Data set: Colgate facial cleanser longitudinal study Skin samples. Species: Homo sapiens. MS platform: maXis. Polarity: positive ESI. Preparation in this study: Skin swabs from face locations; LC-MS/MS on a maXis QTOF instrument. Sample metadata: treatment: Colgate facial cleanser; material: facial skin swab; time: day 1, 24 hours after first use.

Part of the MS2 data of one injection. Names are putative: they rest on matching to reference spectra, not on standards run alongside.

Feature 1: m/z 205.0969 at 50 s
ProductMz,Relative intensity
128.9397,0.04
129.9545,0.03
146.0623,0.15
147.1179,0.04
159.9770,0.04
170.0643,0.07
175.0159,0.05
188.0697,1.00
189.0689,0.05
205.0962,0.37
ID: [M+H]+, C11H12N2O2, NC(Cc1c[nH]c2ccccc12)C(=O)O, Tryptophan [level 2] The isomer O=C(O)CNCc1c[nH]c2ccccc12 fits about as well. Compound class: Organoheterocyclic compounds > Indoles and derivatives.
Annotated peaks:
- 188.0697: C11H10NO2+
- 205.0962: precursor

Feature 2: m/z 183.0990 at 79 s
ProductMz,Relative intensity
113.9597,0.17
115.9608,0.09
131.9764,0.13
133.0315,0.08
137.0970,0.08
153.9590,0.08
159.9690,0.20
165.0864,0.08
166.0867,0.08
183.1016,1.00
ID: No annotation.

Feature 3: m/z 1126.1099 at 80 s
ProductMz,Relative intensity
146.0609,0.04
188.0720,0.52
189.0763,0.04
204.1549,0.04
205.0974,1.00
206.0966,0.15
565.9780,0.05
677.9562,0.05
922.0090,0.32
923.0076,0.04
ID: Not annotated.

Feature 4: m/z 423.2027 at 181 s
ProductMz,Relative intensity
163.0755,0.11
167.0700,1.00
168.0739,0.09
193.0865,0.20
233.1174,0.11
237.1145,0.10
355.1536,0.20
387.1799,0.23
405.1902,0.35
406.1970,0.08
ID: Composition C22H31O8+; not identified further. Class: Dibenzylbutane lignans. Possibly formed in the source. Confidence 1.00.
Annotated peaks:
- 163.0755: C10H11O2+
- 167.0700: C9H11O3+
- 193.0865: C11H13O3+
- 233.1174: C14H17O3+
- 355.1536: C21H23O5+
- 387.1799: C22H27O6+
- 405.1902: C22H29O7+

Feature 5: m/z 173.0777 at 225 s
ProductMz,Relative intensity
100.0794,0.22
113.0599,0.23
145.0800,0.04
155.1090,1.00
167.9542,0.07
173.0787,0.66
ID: Unassigned.

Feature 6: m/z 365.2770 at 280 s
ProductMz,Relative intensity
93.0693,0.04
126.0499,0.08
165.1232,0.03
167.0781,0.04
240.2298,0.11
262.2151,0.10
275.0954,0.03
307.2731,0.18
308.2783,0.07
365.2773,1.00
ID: [M+Na]+ of C19H38N2O3: Lauramidopropyl betaine, CCCCCCCCCCCC(=O)NCCC[N+](C)(C)CC(=O)[O-], or an isomer much like it. Class: Carboxylic acids and derivatives. Confidence 0.91.
Candidates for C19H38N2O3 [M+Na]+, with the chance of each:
- 0.91 Lauramidopropyl betaine, CCCCCCCCCCCC(=O)NCCC[N+](C)(C)CC(=O)[O-]
- 0.09 other
Annotated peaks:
- 93.0693: C7H9+
- 165.1232: C6H17N2O3+
- 167.0781: C6H12N2NaO2+
- 365.2773: precursor

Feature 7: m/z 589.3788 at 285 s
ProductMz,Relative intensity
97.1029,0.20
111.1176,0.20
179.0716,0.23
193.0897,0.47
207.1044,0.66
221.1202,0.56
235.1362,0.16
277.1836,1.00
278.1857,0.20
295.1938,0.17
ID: Composition C28H61O8S2+; not identified further. Confidence 0.96.
Annotated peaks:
- 111.1176: C8H15+
- 179.0716: C10H11O3+
- 193.0897: C8H17O3S+
- 207.1044: C9H19O3S+
- 221.1202: C10H21O3S+
- 235.1362: C11H23O3S+
- 277.1836: C14H29O3S+
- 295.1938: C14H31O4S+

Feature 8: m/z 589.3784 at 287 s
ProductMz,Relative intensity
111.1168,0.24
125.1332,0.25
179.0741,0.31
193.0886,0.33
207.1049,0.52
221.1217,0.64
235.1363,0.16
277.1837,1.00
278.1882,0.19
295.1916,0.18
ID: Composition C28H61O8S2+; not identified further. Confidence 0.96.
Annotated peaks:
- 111.1168: C8H15+
- 125.1332: C9H17+
- 179.0741: C7H15O3S+
- 193.0886: C8H17O3S+
- 207.1049: C9H19O3S+
- 221.1217: C10H21O3S+
- 235.1363: C11H23O3S+
- 277.1837: C14H29O3S+

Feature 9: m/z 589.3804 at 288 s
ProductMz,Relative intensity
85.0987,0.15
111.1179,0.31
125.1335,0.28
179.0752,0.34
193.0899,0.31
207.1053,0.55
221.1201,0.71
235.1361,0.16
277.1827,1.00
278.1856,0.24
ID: Composition C28H61O8S2+; not identified further. Confidence 0.96.
Annotated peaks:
- 111.1179: C8H15+
- 125.1335: C9H17+
- 193.0899: C8H17O3S+
- 207.1053: C9H19O3S+
- 221.1201: C10H21O3S+
- 235.1361: C11H23O3S+
- 277.1827: C14H29O3S+

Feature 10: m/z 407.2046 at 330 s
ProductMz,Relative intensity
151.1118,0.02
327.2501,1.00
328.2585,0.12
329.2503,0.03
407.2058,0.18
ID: C17H36NaO7S+; most likely C17H36O7S as [M+Na]+. No structure assigned. Class: Organic sulfuric acids and derivatives. Confidence 0.94.
Candidates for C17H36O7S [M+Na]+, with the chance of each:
- 0.46 2-[2-(2-undecoxyethoxy)ethoxy]ethyl hydrogen sulfate, CCCCCCCCCCCOCCOCCOCCOS(=O)(=O)O
- 0.54 other
Annotated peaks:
- 327.2501: C17H36NaO4+
- 407.2058: precursor

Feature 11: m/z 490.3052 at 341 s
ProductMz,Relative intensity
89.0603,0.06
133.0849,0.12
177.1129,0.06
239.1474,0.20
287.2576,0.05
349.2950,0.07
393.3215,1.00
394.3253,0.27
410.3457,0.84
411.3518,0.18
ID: C21H48NO9S+; most likely C21H44O9S as [M+NH4]+. No structure assigned. Class: Organic sulfuric acids and derivatives. Confidence 0.93.
Candidates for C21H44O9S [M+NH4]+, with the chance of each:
- 0.17 CCCCCCCCCCCOCCOCCOCCOCCOCCOS(=O)(=O)O (in silico)
- 0.83 other
Annotated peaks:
- 89.0603: C4H9O2+
- 133.0849: C6H13O3+
- 177.1129: C8H17O4+
- 287.2576: C17H35O3+
- 349.2950: C19H41O5+
- 393.3215: C21H45O6+

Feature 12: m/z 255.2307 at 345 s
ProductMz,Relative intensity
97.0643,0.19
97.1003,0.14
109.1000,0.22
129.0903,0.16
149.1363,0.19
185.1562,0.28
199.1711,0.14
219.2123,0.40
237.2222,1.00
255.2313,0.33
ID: C16H31O2+; most likely C16H30O2 as [M+H]+. No structure assigned. Confidence 0.91.
Candidates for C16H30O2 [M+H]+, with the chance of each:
- 0.14 5-hexadecanolide, CCCCCCCCCCCC1CCCC(=O)O1
- 0.09 5-Dodecyldihydro-2(3H)-furanone, CCCCCCCCCCCCC1CCC(=O)O1
- 0.77 other
Annotated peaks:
- 97.0643: C6H9O+
- 97.1003: C7H13+
- 109.1000: C8H13+
- 129.0903: C7H13O2+
- 219.2123: C16H27+
- 237.2222: C16H29O+
- 255.2313: precursor

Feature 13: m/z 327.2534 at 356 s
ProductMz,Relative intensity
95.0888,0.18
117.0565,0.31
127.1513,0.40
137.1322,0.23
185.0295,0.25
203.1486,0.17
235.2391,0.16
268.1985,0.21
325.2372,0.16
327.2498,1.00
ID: Not annotated.

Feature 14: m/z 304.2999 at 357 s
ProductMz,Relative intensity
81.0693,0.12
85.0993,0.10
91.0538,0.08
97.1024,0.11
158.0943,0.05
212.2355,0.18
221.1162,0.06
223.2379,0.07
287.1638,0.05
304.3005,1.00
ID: Composition C21H38N+; not identified further. Class: Benzene and substituted derivatives. Confidence 0.99.
Annotated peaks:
- 81.0693: C6H9+
- 91.0538: C7H7+
- 97.1024: C7H13+
- 212.2355: C14H30N+
- 304.3005: precursor

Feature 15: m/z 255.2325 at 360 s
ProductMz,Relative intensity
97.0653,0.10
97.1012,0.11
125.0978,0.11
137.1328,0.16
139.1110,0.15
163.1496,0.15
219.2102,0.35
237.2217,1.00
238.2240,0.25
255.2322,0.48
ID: Composition C16H31O2+; not identified further. Confidence 0.99.
Annotated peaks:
- 97.0653: C6H9O+
- 97.1012: C7H13+
- 137.1328: C10H17+
- 139.1110: C9H15O+
- 219.2102: C16H27+
- 237.2217: C16H29O+
- 255.2322: precursor

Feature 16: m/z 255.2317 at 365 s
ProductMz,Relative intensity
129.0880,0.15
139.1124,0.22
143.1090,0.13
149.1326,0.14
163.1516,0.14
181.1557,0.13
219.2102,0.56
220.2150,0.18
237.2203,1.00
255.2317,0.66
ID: Composition C16H31O2+; not identified further. Possibly formed in the source. Confidence 1.00.
Annotated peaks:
- 139.1124: C9H15O+
- 219.2102: C16H27+
- 237.2203: C16H29O+
- 255.2317: precursor

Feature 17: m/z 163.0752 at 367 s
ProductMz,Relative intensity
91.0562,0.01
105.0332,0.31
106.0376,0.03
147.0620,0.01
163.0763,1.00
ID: Composition C10H11O2+; not identified further. Confidence 1.00.
Candidates, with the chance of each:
- 0.38 Allyl benzoate, C=CCOC(=O)c1ccccc1 as [M+H]+
- 0.11 Benzoylacetone, CC(=O)CC(=O)c1ccccc1 as [M+H]+
- 0.06 3-hydroxypropyl benzoate, O=C(OCCCO)c1ccccc1 as [M+H-H2O]+
- 0.45 other
Annotated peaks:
- 105.0332: C7H5O+
- 163.0763: precursor

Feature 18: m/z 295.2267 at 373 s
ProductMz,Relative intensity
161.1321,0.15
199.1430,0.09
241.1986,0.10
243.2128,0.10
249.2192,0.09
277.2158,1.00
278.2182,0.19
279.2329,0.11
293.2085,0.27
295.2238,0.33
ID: C18H31O3+; most likely C18H30O3 as [M+H]+. No structure assigned. Confidence 0.90.
Annotated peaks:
- 161.1321: C12H17+
- 277.2158: C18H29O2+
- 295.2238: precursor

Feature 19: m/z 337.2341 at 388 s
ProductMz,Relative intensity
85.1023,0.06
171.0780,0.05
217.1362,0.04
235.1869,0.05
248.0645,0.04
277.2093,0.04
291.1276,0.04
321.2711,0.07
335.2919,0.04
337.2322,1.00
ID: Not annotated.

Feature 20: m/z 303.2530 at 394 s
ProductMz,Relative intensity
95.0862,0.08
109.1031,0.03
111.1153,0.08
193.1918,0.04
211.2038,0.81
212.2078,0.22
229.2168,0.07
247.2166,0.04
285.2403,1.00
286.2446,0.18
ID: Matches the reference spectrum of MG 14:0: C17H34O4, ion [M+H]+. Class: monoacylglycerol.
Annotated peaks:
- 95.0862: C7H11+
- 229.2168: C14H29O2+
- 285.2403: C17H33O3+

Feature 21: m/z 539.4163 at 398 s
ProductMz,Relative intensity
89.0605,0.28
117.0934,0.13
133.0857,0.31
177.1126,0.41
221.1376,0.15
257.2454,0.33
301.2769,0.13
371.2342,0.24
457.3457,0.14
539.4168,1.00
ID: C28H59O9+; most likely C28H58O9 as [M+H]+. No structure assigned. Class: Organooxygen compounds. Confidence 0.93.
Candidates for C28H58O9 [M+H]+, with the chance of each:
- 0.50 Octaethylene glycol monododecyl ether, CCCCCCCCCCCCOCCOCCOCCOCCOCCOCCOCCOCCO
- 0.50 other
Annotated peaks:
- 89.0605: C4H9O2+
- 133.0857: C6H13O3+
- 177.1126: C8H17O4+
- 221.1376: C10H21O5+
- 257.2454: C16H33O2+
- 539.4168: precursor

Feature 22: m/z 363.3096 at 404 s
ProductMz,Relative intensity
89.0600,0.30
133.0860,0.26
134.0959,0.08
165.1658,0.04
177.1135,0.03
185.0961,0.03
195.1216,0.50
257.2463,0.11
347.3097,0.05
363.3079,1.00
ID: C20H43O5+; most likely C20H42O5 as [M+H]+. No structure assigned. Class: Organooxygen compounds. Confidence 0.92.
Candidates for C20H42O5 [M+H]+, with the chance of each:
- 0.30 3,6,9,12-Tetraoxatetracosan-1-ol, CCCCCCCCCCCCOCCOCCOCCOCCO
- 0.08 2-[2-[2-(2-dodecan-2-yloxyethoxy)ethoxy]ethoxy]ethanol, CCCCCCCCCCC(C)OCCOCCOCCOCCO
- 0.62 other
Annotated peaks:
- 195.1216: C8H19O5+
- 257.2463: C16H33O2+
- 363.3079: precursor

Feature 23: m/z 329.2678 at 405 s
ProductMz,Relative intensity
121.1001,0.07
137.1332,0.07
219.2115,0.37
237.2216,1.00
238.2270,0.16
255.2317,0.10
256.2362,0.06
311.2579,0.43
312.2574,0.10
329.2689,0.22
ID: Composition C19H37O4+; not identified further. Confidence 1.00.
Annotated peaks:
- 121.1001: C9H13+
- 137.1332: C10H17+
- 219.2115: C16H27+
- 237.2216: C16H29O+
- 255.2317: C16H31O2+
- 311.2579: C19H35O3+
- 329.2689: precursor

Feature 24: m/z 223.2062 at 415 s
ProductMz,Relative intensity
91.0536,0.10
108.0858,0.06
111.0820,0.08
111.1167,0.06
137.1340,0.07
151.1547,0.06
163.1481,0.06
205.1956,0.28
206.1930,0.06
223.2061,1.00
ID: Composition C15H27O+; not identified further. Possibly formed in the source. Confidence 0.99.
Annotated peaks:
- 91.0536: C7H7+
- 111.1167: C8H15+
- 163.1481: C12H19+
- 205.1956: C15H25+
- 223.2061: precursor

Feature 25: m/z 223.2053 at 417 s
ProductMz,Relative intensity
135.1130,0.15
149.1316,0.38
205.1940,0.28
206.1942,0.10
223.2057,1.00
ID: C15H27O+; most likely C15H26O as [M+H]+. No structure assigned. Confidence 0.94.
Candidates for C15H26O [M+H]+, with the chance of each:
- 0.40 Patchoulol, CC1CCC2(O)C(C)(C)C3CCC2(C)C1C3
- 0.16 Cedrol, CC1CCC2C(C)(C)C3CC12CCC3(C)O
- 0.09 Caryolan-1-ol, CC12CCCC(O)(C1)C1CC(C)(C)C1CC2
- 0.07 gamma-Eudesmol, CC1=C2CC(C(C)(C)O)CCC2(C)CCC1
- 0.03 2,6,6,8-tetramethyltricyclo[5.3.1.01,5]undecan-9-ol, CC1C(O)CC23CC1C(C)(C)C2CCC3C
- 0.25 other
Annotated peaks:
- 149.1316: C11H17+
- 205.1940: C15H25+
- 223.2057: precursor

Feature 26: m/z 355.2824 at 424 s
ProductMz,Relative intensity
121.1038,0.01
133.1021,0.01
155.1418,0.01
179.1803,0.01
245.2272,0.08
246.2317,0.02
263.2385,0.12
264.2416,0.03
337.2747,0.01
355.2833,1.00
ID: C21H39O4+; most likely C21H38O4 as [M+H]+. No structure assigned. Class: Fatty Acyls. Confidence 0.94.
Annotated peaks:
- 133.1021: C10H13+
- 155.1418: C10H19O+
- 179.1803: C13H23+
- 245.2272: C18H29+
- 263.2385: C18H31O+
- 337.2747: C21H37O3+
- 355.2833: precursor

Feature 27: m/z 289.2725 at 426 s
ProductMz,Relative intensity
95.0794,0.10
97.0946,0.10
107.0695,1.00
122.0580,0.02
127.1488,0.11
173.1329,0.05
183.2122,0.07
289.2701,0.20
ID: C17H37O3+; most likely C17H36O3 as [M+H]+. No structure assigned. Confidence 0.93.
Candidates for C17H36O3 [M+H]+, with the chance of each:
- 0.39 2-(2-tridecoxyethoxy)ethanol, CCCCCCCCCCCCCOCCOCCO
- 0.04 2-[2-(11-methyldodecoxy)ethoxy]ethanol, CC(C)CCCCCCCCCCOCCOCCO
- 0.57 other
Annotated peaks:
- 107.0695: C4H11O3+
- 127.1488: C9H19+
- 183.2122: C13H27+

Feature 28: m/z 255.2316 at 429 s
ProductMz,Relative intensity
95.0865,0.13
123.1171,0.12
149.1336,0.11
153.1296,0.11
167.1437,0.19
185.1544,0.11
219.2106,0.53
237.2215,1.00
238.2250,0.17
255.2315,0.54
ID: Composition C16H31O2+; not identified further. Confidence 1.00.
Annotated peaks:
- 95.0865: C7H11+
- 123.1171: C9H15+
- 167.1437: C11H19O+
- 185.1544: C11H21O2+
- 219.2106: C16H27+
- 237.2215: C16H29O+
- 255.2315: precursor

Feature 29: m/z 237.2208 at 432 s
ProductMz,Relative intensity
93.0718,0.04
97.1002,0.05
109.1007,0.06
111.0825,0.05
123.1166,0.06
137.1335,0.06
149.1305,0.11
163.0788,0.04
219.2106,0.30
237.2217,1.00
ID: Composition C16H29O+; not identified further. Possibly formed in the source. Confidence 1.00.
Annotated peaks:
- 97.1002: C7H13+
- 109.1007: C8H13+
- 123.1166: C9H15+
- 137.1335: C10H17+
- 219.2106: C16H27+
- 237.2217: precursor

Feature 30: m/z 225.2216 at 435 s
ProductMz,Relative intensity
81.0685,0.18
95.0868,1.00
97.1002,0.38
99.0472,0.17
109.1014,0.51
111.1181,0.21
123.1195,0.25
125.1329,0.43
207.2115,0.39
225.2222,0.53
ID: Composition C15H29O+; not identified further. Confidence 1.00.
Annotated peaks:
- 95.0868: C7H11+
- 97.1002: C7H13+
- 109.1014: C8H13+
- 111.1181: C8H15+
- 125.1329: C9H17+
- 207.2115: C15H27+
- 225.2222: precursor

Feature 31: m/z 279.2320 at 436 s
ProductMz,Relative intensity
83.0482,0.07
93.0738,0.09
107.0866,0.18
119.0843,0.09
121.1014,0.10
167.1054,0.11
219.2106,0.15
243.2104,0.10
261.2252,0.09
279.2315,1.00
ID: Composition C18H31O2+; not identified further. Confidence 1.00.
Annotated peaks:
- 83.0482: C5H7O+
- 107.0866: C8H11+
- 119.0843: C9H11+
- 121.1014: C9H13+
- 167.1054: C10H15O2+
- 219.2106: C16H27+
- 243.2104: C18H27+
- 279.2315: precursor

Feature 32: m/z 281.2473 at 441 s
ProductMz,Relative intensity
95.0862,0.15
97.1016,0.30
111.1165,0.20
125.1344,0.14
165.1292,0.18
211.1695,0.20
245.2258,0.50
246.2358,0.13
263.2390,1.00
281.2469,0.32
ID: Composition C18H33O2+; not identified further. Class: Fatty Acyls. Confidence 1.00.
Annotated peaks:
- 95.0862: C7H11+
- 97.1016: C7H13+
- 111.1165: C8H15+
- 211.1695: C13H23O2+
- 245.2258: C18H29+
- 263.2390: C18H31O+
- 281.2469: precursor

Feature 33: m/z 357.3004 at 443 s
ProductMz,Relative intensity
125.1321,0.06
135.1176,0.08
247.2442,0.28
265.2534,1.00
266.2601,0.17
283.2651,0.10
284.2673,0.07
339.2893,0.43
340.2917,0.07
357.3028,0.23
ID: [M+H]+ of C21H40O4. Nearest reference: MG 18:1; the fit is partial. Class: monoacylglycerol.
Annotated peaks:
- 125.1321: C9H17+
- 135.1176: C10H15+
- 265.2534: C18H33O+
- 283.2651: C18H35O2+
- 339.2893: C21H39O3+
- 357.3028: precursor

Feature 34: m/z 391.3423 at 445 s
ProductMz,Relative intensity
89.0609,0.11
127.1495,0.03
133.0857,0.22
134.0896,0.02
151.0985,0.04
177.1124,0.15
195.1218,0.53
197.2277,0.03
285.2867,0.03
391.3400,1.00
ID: C22H47O5+; most likely C22H46O5 as [M+H]+. No structure assigned. Class: Organooxygen compounds. Confidence 0.97.
Candidates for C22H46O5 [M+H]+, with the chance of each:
- 0.48 2-[2-[2-(2-tetradecoxyethoxy)ethoxy]ethoxy]ethanol, CCCCCCCCCCCCCCOCCOCCOCCOCCO
- 0.52 other
Annotated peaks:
- 127.1495: C9H19+
- 195.1218: C8H19O5+
- 197.2277: C14H29+
- 391.3400: precursor

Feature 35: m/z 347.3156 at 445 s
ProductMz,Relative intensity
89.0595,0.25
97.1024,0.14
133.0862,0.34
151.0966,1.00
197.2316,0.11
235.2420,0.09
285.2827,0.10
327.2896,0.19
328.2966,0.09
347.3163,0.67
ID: C20H43O4+; most likely C20H42O4 as [M+H]+. No structure assigned. Class: Organooxygen compounds. Confidence 0.96.
Candidates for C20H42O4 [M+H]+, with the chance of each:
- 0.60 2-[2-(2-tetradecoxyethoxy)ethoxy]ethanol, CCCCCCCCCCCCCCOCCOCCOCCO
- 0.40 other
Annotated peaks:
- 97.1024: C7H13+
- 151.0966: C6H15O4+
- 235.2420: C17H31+
- 347.3163: precursor

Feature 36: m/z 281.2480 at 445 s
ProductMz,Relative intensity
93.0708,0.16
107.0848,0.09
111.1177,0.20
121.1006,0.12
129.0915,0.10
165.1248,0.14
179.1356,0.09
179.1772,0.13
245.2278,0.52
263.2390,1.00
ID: Composition C18H33O2+; not identified further. Confidence 1.00.
Annotated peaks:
- 93.0708: C7H9+
- 107.0848: C8H11+
- 111.1177: C8H15+
- 121.1006: C9H13+
- 129.0915: C7H13O2+
- 245.2278: C18H29+
- 263.2390: C18H31O+

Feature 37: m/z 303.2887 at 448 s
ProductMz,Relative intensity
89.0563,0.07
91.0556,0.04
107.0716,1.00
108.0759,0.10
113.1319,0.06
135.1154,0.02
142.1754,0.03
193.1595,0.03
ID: C18H39O3+; most likely C18H38O3 as [M+H]+. No structure assigned. Confidence 0.93.
Candidates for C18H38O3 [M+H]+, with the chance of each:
- 0.45 2-(2-tetradecoxyethoxy)ethanol, CCCCCCCCCCCCCCOCCOCCO
- 0.55 other
Annotated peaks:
- 107.0716: C4H11O3+
- 113.1319: C8H17+

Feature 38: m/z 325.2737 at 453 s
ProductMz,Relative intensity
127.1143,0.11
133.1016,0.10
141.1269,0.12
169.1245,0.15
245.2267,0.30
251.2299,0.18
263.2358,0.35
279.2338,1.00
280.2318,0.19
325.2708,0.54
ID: Composition C20H37O3+; not identified further. Confidence 0.92.
Annotated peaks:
- 133.1016: C10H13+
- 141.1269: C9H17O+
- 245.2267: C18H29+
- 263.2358: C18H31O+
- 279.2338: C18H31O2+
